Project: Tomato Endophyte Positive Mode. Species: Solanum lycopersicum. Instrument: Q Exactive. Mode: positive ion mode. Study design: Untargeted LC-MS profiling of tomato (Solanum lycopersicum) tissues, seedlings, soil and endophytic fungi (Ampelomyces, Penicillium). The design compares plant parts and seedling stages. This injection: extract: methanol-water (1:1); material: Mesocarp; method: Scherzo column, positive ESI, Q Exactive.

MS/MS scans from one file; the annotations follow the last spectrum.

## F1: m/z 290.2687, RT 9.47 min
290.269, 100% = C16H36NO3+ precursor
272.259, 2% = C16H34NO2+ (loss of H2O)
242.248, 45% = C15H32NO+ (loss of CH4O2)
169.086, 2%
122.081, 6% = C4H12NO3+ (loss of C12H24)
118.086, 6% = C5H12NO2+ (loss of C11H24O)
88.076, 22% = C4H10NO+
84.045, 5% = C4H6NO+
74.060, 7% = C3H8NO+
71.086, 2% = C5H11+
## F2: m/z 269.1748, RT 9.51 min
269.175, 60% = C15H25O4+ precursor
165.037, 37%
159.117, 28% = C12H15+ (loss of C3H10O4)
149.133, 50% = C11H17+ (loss of C4H8O4)
121.101, 26% = C9H13+ (loss of C6H12O4)
107.086, 42% = C8H11+ (loss of C7H14O4)
95.086, 32% = C7H11+ (loss of C8H14O4)
93.070, 70% = C7H9+ (loss of C8H16O4)
81.070, 100% = C6H9+ (loss of C9H16O4)
79.055, 39% = C6H7+ (loss of C9H18O4)
## F3: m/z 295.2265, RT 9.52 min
295.226, 89% = C18H31O3+ precursor
277.216, 100% = C18H29O2+ (loss of H2O)
137.096, 33% = C9H13O+ (loss of C9H18O2)
123.080, 33% = C8H11O+ (loss of C10H20O2)
121.101, 36% = C9H13+ (loss of C9H18O3)
107.086, 37% = C8H11+ (loss of C10H20O3)
95.086, 67% = C7H11+
93.070, 54% = C7H9+
81.070, 63% = C6H9+
79.055, 35% = C6H7+
## F4: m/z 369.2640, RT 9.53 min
369.264, 70% = C21H37O5+ precursor
277.216, 78% = C18H29O2+ (loss of C3H8O3)
109.101, 66% = C8H13+
107.086, 41% = C8H11+
95.086, 57% = C7H11+
93.070, 59% = C7H9+
91.054, 44% = C7H7+
83.086, 40% = C6H11+
81.070, 100% = C6H9+
79.054, 38% = C6H7+
## F5: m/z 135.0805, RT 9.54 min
135.081, 100% = C9H11O+ precursor
117.070, 30% = C9H9+ (loss of H2O)
115.054, 35%
109.065, 15% = C7H9O+ (loss of C2H2)
107.086, 49% = C8H11+ (loss of CO)
107.049, 5% = C7H7O+ (loss of C2H4)
105.070, 17% = C8H9+ (loss of CH2O)
93.070, 6% = C7H9+ (loss of C2H2O)
91.054, 40% = C7H7+ (loss of C2H4O)
79.054, 15% = C6H7+ (loss of C3H4O)
## F6: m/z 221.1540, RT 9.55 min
221.154, 91% = C14H21O2+ precursor
203.143, 43% = C14H19O+ (loss of H2O)
175.148, 50% = C13H19+ (loss of CH2O2)
161.133, 100% = C12H17+ (loss of C2H4O2)
133.101, 44% = C10H13+ (loss of C4H8O2)
119.086, 94% = C9H11+ (loss of C5H10O2)
105.070, 69% = C8H9+ (loss of C6H12O2)
93.070, 38% = C7H9+ (loss of C7H12O2)
91.054, 49% = C7H7+ (loss of C7H14O2)
79.055, 31% = C6H7+ (loss of C8H14O2)
## F7: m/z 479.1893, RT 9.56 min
479.189, 100% = C22H32NaO10+ precursor
435.200, 39% = C21H32NaO8+ (loss of CO2)
393.189, 13% = C19H30NaO7+ (loss of C3H2O3)
381.134, 23%
289.053, 5% = C9H14NaO9+ (loss of C13H18O)
231.136, 5% = C13H20NaO2+
173.118, 4% = C9H17O3+
163.039, 9% = C9H7O3+
151.984, 3%
109.101, 6% = C8H13+
## F8: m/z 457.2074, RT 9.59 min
209.154, 100% = C13H21O2+
191.143, 9% = C13H19O+
165.128, 39% = C11H17O+
151.112, 41% = C10H15O+
137.096, 15% = C9H13O+
133.101, 9% = C10H13+
127.039, 12% = C6H7O3+
121.101, 10% = C9H13+
85.029, 14% = C4H5O2+
81.034, 10% = C5H5O+

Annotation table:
F1 (290.2687): Composition C16H36NO3+; not identified further.
F2 (269.1748): Composition C15H25O4+; not identified further.
F3 (295.2265): Composition C18H31O3+; not identified further.
F4 (369.2640): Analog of MG 18:2; mass difference +13.9793, +O -H2. That gives C21H36O5 ([M+H]+). Treat the relationship as a lead only.
F5 (135.0805): Composition C9H11O+; not identified further.
F6 (221.1540): Composition C14H21O2+; not identified further.
F7 (479.1893): Likely formula C22H32O10 ([M+Na]+, ion C22H32NaO10+).
F8 (457.2074): Likely formula C22H32O10 ([M+H]+, ion C22H33O10+). Class: Fatty Acyls.
Candidates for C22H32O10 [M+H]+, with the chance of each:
- CC1=CC(=O)CC(C)(C)C1C=CC(C)OC1OC(COC(=O)CC(=O)O)C(O)C(O)C1O (in silico): 0.15
- not listed: 0.85
